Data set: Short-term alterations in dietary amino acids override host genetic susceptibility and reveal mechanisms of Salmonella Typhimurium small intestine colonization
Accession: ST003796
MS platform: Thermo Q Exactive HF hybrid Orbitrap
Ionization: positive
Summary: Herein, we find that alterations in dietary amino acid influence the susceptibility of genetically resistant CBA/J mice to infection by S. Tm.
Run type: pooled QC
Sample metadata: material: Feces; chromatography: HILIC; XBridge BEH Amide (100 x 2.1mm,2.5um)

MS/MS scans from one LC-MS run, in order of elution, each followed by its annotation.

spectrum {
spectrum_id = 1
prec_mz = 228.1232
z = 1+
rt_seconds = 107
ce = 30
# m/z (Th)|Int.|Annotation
55.0546|0.115|C4H7+
57.0701|0.050|C4H9+
58.0652|0.040|C3H8N+
60.0446|0.034|
67.0544|0.122|C5H7+
69.0698|0.104|C5H9+
81.0705|0.136|C6H9+
83.0859|0.118|C6H11+
84.0813|0.141|C5H10N+
85.0651|0.079|C5H9O+
89.0425|0.172|
93.0699|0.031|
95.0859|0.296|C7H11+
97.1012|0.086|C7H13+
102.0917|0.115|C5H12NO+
107.0856|0.033|
109.1011|0.259|C8H13+
119.0855|0.052|C9H11+
126.1277|1.000|C8H16N+
130.0864|0.395|C6H12NO2+
133.1015|0.048|C10H13+
147.1167|0.040|
151.1487|0.041|
154.1226|0.688|C9H16NO+
175.1484|0.231|
182.1176|0.897|C10H16NO2+
193.1591|0.125|
210.1130|0.040|C11H16NO3+
210.1834|0.035|
211.1686|0.062|
228.1227|0.453|C11H18NO4+ precursor
}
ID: Ion C11H18NO4+, likely [M+H]+ of C11H17NO4; structure open.

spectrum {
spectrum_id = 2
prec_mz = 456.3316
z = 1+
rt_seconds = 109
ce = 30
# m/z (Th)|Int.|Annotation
60.0810|0.103|C3H10N+
67.0543|0.023|C5H7+
69.0701|0.020|C5H9+
79.0545|0.016|C6H7+
81.0704|0.036|C6H9+
83.0861|0.023|C6H11+
85.0289|0.356|C4H5O2+
93.0702|0.024|C7H9+
95.0857|0.026|C7H11+
97.1013|0.012|
107.0855|0.025|C8H11+
109.1011|0.016|C8H13+
121.1012|0.060|C9H13+
133.1015|0.015|C10H13+
135.1169|0.044|C10H15+
144.1022|0.029|C7H14NO2+
147.1167|0.015|C11H15+
149.1327|0.015|C11H17+
277.2162|0.055|C18H29O2+
361.2368|0.016|C22H33O4+
379.2488|0.044|C22H35O5+
456.3318|1.000|C25H46NO6+ precursor
}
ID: Fragments are those of a acylcarnitine. Mass fits CAR 18:2;O2, C25H45NO6, as [M+H]+.

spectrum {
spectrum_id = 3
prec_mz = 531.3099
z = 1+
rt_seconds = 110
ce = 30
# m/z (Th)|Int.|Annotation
126.0220|0.488|C2H8NO3S+
147.1171|0.031|C11H15+
159.1174|0.038|C12H15+
179.0344|0.081|
207.8347|0.043|
208.0643|0.062|
209.1329|0.032|
225.1639|0.033|C17H21+
227.1425|0.051|C16H19O+
253.1592|0.031|
299.0909|0.061|
307.2423|0.035|
317.2267|0.105|
335.2366|0.318|
353.2474|0.179|
371.2581|0.077|C24H35O3+
460.2521|0.292|C26H38NO4S+
478.2625|0.661|C26H40NO5S+
496.2729|1.000|C26H42NO6S+
514.2829|0.109|C26H44NO7S+
}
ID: Level 3: related to the [M+NH4]+ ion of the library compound, CC(CCC(=O)O)C1CCC2C3C(O)CC4CC(NCCS(=O)(=O)O)CCC4(C)C3CCC12C, with +O -H2 (+13.9793 Da). Formula C26H43NO7S, [M+NH4]+. The link is tentative.

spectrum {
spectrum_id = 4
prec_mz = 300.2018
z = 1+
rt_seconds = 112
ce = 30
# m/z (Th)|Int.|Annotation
89.0601|1.000|C4H9O2+ (*CCOCCO)
133.0860|0.547|C6H13O3+ (*CCOCCOCCO)
177.1124|0.216|
189.0660|0.038|
195.1225|0.055|C8H19O5+ (*OCCOCCOCCOCCO)
237.0688|0.035|
239.1498|0.043|C10H23O6+ (*OCCOCCOCCOCCOCCO)
282.2787|0.111|
283.1752|0.971|C12H27O7+
}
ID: Best structure, with high confidence: Hexaethylene glycol, OCCOCCOCCOCCOCCOCCO (C12H26O7, [M+NH4]+).
Chance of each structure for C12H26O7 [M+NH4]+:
94% Hexaethylene glycol, OCCOCCOCCOCCOCCOCCO
6% other

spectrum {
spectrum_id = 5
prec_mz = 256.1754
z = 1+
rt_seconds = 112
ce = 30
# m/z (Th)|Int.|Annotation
89.0602|0.708|C4H9O2+ (*CCOCCO)
133.0860|0.458|C6H13O3+ (*CCOCCOCCO)
151.0965|0.037|
177.1125|0.086|C8H17O4+ (*CCOCCOCCOCCO)
195.1231|0.038|
239.1492|1.000|C10H23O6+
}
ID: Best structure, with high confidence: pentaethylene glycol, OCCOCCOCCOCCOCCO (C10H22O6, [M+NH4]+).
Chance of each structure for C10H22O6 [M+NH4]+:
91% pentaethylene glycol, OCCOCCOCCOCCOCCO
9% other

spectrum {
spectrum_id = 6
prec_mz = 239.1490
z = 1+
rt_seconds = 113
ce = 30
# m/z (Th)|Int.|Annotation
89.0601|1.000|C4H9O2+
133.0860|0.458|C6H13O3+
144.0808|0.070|
151.0967|0.041|C6H15O4+
177.1122|0.054|C8H17O4+
195.1228|0.031|
239.1489|0.153|C10H23O6+ precursor
}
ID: Ion formula C10H23O6+; adduct and structure open.

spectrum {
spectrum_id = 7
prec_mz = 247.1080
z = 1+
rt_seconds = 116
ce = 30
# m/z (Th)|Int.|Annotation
229.0975|1.000|C13H13N2O2+
247.1080|0.265|C13H15N2O3+ precursor
}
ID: Ion formula C13H15N2O3+; adduct and structure open.

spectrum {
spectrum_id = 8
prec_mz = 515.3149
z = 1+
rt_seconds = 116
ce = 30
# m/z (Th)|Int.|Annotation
86.0970|0.036|
126.0219|0.506|C2H8NO3S+
147.1171|0.032|C11H15+
159.1171|0.045|C12H15+
199.1486|0.038|C15H19+
208.0637|0.076|
208.0966|0.041|
213.1636|0.072|C16H21+
227.1797|0.043|
241.1951|0.053|
269.0901|0.164|
319.2418|0.112|
337.2524|0.355|
355.2627|0.153|C24H35O2+
399.3276|0.040|
462.2671|0.938|C26H40NO4S+
480.2781|1.000|C26H42NO5S+
498.2883|0.196|C26H44NO6S+
}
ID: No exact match. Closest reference: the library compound, CC(CCC(=O)O)C1CCC2C3C(O)CC4CC(NCCS(=O)(=O)O)CCC4(C)C3CCC12C ([M+NH4]+ 517.3306), shifted by -2.0157 (-H2). Likely C26H43NO6S, observed as [M+NH4]+. Treat the relationship as a lead only.

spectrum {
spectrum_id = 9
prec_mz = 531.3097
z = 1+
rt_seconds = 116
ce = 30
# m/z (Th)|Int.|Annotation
85.0652|0.032|
126.0220|0.569|C2H8NO3S+
157.1016|0.030|C12H13+
159.1168|0.051|C12H15+
197.1326|0.030|C15H17+
199.1486|0.038|C15H19+
208.0643|0.087|
209.1320|0.051|
211.1484|0.032|C16H19+
225.1638|0.040|C17H21+
227.1431|0.076|C16H19O+
229.1587|0.033|
235.1475|0.060|
253.1593|0.055|C18H21O+
307.2413|0.050|
317.2269|0.139|
335.2368|0.434|
353.2475|0.215|
371.2585|0.082|
378.1717|0.032|
460.2519|0.453|C26H38NO4S+
478.2624|0.875|C26H40NO5S+
496.2728|1.000|C26H42NO6S+
514.2830|0.169|C26H44NO7S+
}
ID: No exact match. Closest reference: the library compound, CC(CCC(=O)O)C1CCC2C3C(O)CC4CC(NCCS(=O)(=O)O)CCC4(C)C3CC(O)C12C ([M+NH4]+ 533.3255), shifted by -2.0157 (-H2). Formula C26H43NO7S, [M+NH4]+. Probably two fewer hydrogens (one more ring or double bond); the site is not known. The link is tentative.

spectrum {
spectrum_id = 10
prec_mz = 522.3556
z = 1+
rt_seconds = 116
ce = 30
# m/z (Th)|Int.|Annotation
60.0810|0.031|
86.0969|0.102|C5H12N+
104.1071|0.130|C5H14NO+
124.9999|0.046|C2H6O4P+
148.0041|0.043|
184.0734|1.000|C5H15NO4P+
486.2651|0.047|
504.3501|0.031|
522.3562|0.140|C26H53NO7P+ precursor
}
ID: Fragments are those of a lysophosphatidylcholine. Mass fits LPC 18:1, C26H52NO7P, as [M+H]+.

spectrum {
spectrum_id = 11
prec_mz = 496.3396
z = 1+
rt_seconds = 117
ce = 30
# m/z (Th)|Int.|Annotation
60.0810|0.035|
86.0969|0.133|C5H12N+
104.1071|0.260|C5H14NO+
124.9998|0.049|C2H6O4P+
126.0220|0.395|
159.1170|0.032|
184.0734|1.000|C5H15NO4P+
317.2268|0.035|
335.2368|0.161|
353.2477|0.135|
371.2579|0.066|
460.2511|0.127|
478.2611|0.160|
478.3304|0.041|C24H49NO6P+
496.3395|0.229|C24H51NO7P+ precursor
}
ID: LPC 16:0, C24H50NO7P, [M+H]+; lysophosphatidylcholine by its class-specific fragments.

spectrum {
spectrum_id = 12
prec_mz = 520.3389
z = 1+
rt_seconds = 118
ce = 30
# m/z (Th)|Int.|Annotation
60.0810|0.033|
86.0968|0.119|C5H12N+
89.0601|0.090|
104.1071|0.142|C5H14NO+
125.0000|0.051|C2H6O4P+
133.0859|0.054|
148.0039|0.192|
184.0734|1.000|C5H15NO4P+
395.2548|0.101|
502.2504|0.058|
520.3401|0.107|C26H51NO7P+ precursor
}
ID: [M+H]+ of LPC 18:2, C26H50NO7P (rule-based lipid annotation).

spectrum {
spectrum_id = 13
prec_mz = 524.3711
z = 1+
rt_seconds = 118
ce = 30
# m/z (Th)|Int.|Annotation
60.0810|0.037|
86.0968|0.121|C5H12N+
104.1070|0.246|C5H14NO+
124.9998|0.049|C2H6O4P+
184.0734|1.000|C5H15NO4P+
506.3597|0.052|C26H53NO6P+
524.3711|0.219|C26H55NO7P+ precursor
}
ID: Lipid: LPC 18:0 (C26H54NO7P, [M+H]+).

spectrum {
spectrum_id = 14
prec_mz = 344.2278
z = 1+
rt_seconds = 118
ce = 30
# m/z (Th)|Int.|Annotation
70.0652|0.037|
89.0601|1.000|C4H9O2+ (*CCOCCO)
133.0860|0.705|C6H13O3+ (*CCOCCOCCO)
177.1123|0.248|C8H17O4+ (*CCOCCOCCOCCO)
177.1277|0.035|
219.1391|0.042|
221.1384|0.052|
239.1494|0.067|C10H23O6+ (*OCCOCCOCCOCCOCCO)
240.2323|0.097|
241.2356|0.354|
283.1755|0.060|C12H27O7+ (*OCCOCCOCCOCCOCCOCCO)
303.3273|0.030|
327.2014|0.970|C14H31O8+
327.2463|0.035|
}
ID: Best structure, with high confidence: heptaethylene glycol, OCCOCCOCCOCCOCCOCCOCCO (C14H30O8, [M+NH4]+).
Chance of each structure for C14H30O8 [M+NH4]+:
93% heptaethylene glycol, OCCOCCOCCOCCOCCOCCOCCO
7% other

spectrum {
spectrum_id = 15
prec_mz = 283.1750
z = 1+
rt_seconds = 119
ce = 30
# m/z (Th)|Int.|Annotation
89.0601|1.000|C4H9O2+ (*CCOCCO)
119.0491|0.043|
124.0758|0.062|
133.0859|0.498|C6H13O3+ (*CCOCCOCCO)
134.0965|0.032|
152.0708|0.032|
177.1124|0.120|C8H17O4+ (*CCOCCOCCOCCO)
239.1484|0.034|C10H23O6+
283.1753|0.158|C12H27O7+ precursor
}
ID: Putatively Hexaethylene glycol (C12H26O7, [M+H]+): OCCOCCOCCOCCOCCOCCO

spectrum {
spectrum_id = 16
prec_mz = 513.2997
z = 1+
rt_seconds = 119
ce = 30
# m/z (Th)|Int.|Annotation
57.0701|0.044|C4H9+
70.0649|0.032|
71.0855|0.048|C5H11+
81.0703|0.035|
95.0854|0.061|C7H11+
119.0852|0.030|
126.0219|0.384|C2H8NO3S+
143.0857|0.034|
147.1171|0.034|
155.0105|0.034|
157.1014|0.047|C12H13+
208.0627|0.064|
225.1641|0.042|C17H21+
227.1449|0.041|
233.0821|0.068|
253.1581|0.032|
303.3358|0.037|
317.2265|0.115|
334.2245|0.030|
335.2371|0.283|
341.3048|0.350|C21H41O3+
352.2341|0.058|
353.2470|0.214|
370.2451|0.068|
371.2599|0.035|
460.2527|0.239|C26H38NO4S+
477.2464|0.061|
478.2622|1.000|C26H40NO5S+
495.2624|0.057|
496.2716|0.278|
513.2937|0.048|C26H45N2O6S+ precursor
}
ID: Ion C26H45N2O6S+, likely [M+NH4]+ of C26H41NO6S; structure open. Likely class: Steroids and steroid derivatives.

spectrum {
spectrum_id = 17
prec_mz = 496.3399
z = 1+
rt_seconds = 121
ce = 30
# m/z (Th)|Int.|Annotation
60.0810|0.033|
86.0968|0.112|C5H12N+
104.1070|0.203|C5H14NO+
124.9997|0.052|C2H6O4P+
126.0219|0.053|
184.0733|1.000|C5H15NO4P+
478.3301|0.041|C24H49NO6P+
496.3403|0.197|C24H51NO7P+ precursor
}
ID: lysophosphatidylcholine; LPC 16:0; C24H50NO7P; [M+H]+.

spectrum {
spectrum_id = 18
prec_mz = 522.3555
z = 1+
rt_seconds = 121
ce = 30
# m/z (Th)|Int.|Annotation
60.0810|0.054|C3H10N+
86.0968|0.163|C5H12N+
104.1071|0.511|C5H14NO+
124.9997|0.056|C2H6O4P+
184.0734|1.000|C5H15NO4P+
504.3456|0.085|C26H51NO6P+
522.3554|0.407|C26H53NO7P+ precursor
}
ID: Fragments are those of a lysophosphatidylcholine. Mass fits LPC 18:1, C26H52NO7P, as [M+H]+. The chain is known only by its carbons and double bonds.
